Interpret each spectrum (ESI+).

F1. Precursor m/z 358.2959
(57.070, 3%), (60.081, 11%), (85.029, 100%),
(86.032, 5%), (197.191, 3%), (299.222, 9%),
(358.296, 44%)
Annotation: Lipid: CAR 13:0 (C20H39NO4, [M+H]+). Branching and the place of the chain on the backbone are not determined. RT = 276 s.
Annotated peaks: m/z 60.081 C3H10N+; m/z 85.029 C4H5O2+; m/z 299.222 C17H31O4+ (loss of C3H9N); m/z 358.296 precursor

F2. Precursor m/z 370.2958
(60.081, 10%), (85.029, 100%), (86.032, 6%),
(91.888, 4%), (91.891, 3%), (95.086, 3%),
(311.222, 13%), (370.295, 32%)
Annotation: [M+H]+ of CAR 14:1, C21H39NO4 (rule-based lipid annotation). RT = 277 s.
Annotated peaks: m/z 60.081 C3H10N+; m/z 85.029 C4H5O2+; m/z 311.222 C18H31O4+ (loss of C3H9N); m/z 370.295 precursor

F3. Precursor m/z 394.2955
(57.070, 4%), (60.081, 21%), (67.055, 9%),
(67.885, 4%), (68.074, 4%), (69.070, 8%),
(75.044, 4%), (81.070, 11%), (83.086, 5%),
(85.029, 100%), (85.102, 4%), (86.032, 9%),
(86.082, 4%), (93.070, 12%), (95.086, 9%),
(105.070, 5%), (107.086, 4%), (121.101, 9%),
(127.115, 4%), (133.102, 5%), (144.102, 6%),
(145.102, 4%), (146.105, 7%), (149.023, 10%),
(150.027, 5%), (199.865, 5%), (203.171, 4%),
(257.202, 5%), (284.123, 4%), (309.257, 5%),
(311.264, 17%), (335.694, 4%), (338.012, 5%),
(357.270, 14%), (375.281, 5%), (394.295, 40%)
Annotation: The ion is C23H40NO4+. Likely class: Fatty Acyls. RT = 280 s.
Annotated peaks: m/z 60.081 C3H10N+; m/z 67.055 C5H7+; m/z 69.070 C5H9+; m/z 81.070 C6H9+; m/z 83.086 C6H11+; m/z 85.029 C4H5O2+; m/z 93.070 C7H9+; m/z 95.086 C7H11+; m/z 105.070 C8H9+; m/z 107.086 C8H11+; m/z 121.101 C9H13+; m/z 133.102 C10H13+; m/z 144.102 C7H14NO2+; m/z 145.102 C11H13+; m/z 149.023 C8H5O3+; m/z 394.295 precursor

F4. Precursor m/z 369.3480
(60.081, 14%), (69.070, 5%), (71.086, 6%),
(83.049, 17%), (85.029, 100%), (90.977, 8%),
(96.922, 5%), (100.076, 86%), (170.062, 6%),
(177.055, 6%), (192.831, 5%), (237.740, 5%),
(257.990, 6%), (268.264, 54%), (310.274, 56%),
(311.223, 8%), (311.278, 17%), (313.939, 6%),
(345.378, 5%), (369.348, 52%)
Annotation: The ion is C22H45N2O2+. RT = 282 s.
Annotated peaks: m/z 60.081 C3H10N+; m/z 69.070 C5H9+; m/z 71.086 C5H11+; m/z 83.049 C5H7O+; m/z 85.029 C4H5O2+; m/z 100.076 C5H10NO+; m/z 268.264 C17H34NO+; m/z 310.274 C19H36NO2+ (loss of C3H9N); m/z 369.348 precursor

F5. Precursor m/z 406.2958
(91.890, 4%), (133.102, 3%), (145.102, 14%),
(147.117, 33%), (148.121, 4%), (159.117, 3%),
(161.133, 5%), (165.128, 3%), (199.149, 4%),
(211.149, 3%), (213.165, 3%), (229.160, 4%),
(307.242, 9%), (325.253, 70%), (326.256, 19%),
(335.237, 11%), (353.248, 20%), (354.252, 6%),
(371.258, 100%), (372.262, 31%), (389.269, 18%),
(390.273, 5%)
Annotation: The ion is C24H40NO4+. Likely class: Steroids and steroid derivatives. RT = 285 s.
Annotated peaks: m/z 145.102 C11H13+; m/z 147.117 C11H15+; m/z 161.133 C12H17+; m/z 199.149 C15H19+; m/z 307.242 C23H31+ (loss of CH9NO4); m/z 325.253 C23H33O+ (loss of CH7NO3); m/z 335.237 C24H31O+ (loss of H9NO3); m/z 353.248 C24H33O2+ (loss of 2 H2O + NH3); m/z 371.258 C24H35O3+ (loss of H2O + NH3); m/z 389.269 C24H37O4+ (loss of NH3)

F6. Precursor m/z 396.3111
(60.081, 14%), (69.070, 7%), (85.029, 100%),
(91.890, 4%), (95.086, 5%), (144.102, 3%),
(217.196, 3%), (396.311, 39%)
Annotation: The ion is C23H42NO4+. Likely class: Fatty Acyls. RT = 288 s.
Annotated peaks: m/z 60.081 C3H10N+; m/z 69.070 C5H9+; m/z 85.029 C4H5O2+; m/z 95.086 C7H11+; m/z 396.311 precursor

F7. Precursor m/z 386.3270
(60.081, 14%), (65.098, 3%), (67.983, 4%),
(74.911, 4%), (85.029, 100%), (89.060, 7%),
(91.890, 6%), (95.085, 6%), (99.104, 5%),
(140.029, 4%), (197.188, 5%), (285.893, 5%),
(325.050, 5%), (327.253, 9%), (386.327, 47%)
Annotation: Lipid: CAR 15:0 (C22H43NO4, [M+H]+). The spectrum gives chain length, not branching or attachment site. RT = 296 s.
Annotated peaks: m/z 60.081 C3H10N+; m/z 85.029 C4H5O2+; m/z 95.085 C7H11+; m/z 327.253 C19H35O4+ (loss of C3H9N); m/z 386.327 precursor

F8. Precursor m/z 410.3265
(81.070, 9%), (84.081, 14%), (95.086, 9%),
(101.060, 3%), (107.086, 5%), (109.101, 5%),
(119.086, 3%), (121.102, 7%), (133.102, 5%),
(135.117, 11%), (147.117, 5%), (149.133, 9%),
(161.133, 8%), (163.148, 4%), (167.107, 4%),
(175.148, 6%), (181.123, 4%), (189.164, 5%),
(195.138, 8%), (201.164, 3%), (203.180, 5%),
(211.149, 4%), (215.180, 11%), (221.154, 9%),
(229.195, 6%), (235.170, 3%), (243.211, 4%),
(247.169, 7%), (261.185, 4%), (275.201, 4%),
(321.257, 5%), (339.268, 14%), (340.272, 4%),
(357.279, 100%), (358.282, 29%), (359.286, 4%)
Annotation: The ion is C24H44NO4+. Likely class: Steroids and steroid derivatives. RT = 296 s.
Annotated peaks: m/z 81.070 C6H9+; m/z 95.086 C7H11+; m/z 107.086 C8H11+; m/z 109.101 C8H13+; m/z 121.102 C9H13+; m/z 133.102 C10H13+; m/z 135.117 C10H15+; m/z 147.117 C11H15+; m/z 149.133 C11H17+; m/z 161.133 C12H17+; m/z 163.148 C12H19+; m/z 175.148 C13H19+; m/z 189.164 C14H21+; m/z 195.138 C12H19O2+; m/z 203.180 C15H23+; m/z 215.180 C16H23+; m/z 221.154 C14H21O2+; m/z 321.257 C24H33+ (loss of H11NO4); m/z 339.268 C24H35O+ (loss of H9NO3); m/z 357.279 C24H37O2+ (loss of 2 H2O + NH3)

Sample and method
Organism or sample type: Homo sapiens
Acquired on: Q Exactive
Preparation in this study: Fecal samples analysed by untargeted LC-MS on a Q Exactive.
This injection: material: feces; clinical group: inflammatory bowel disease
Dataset: IBD Stool Samples Metabolomics
Repository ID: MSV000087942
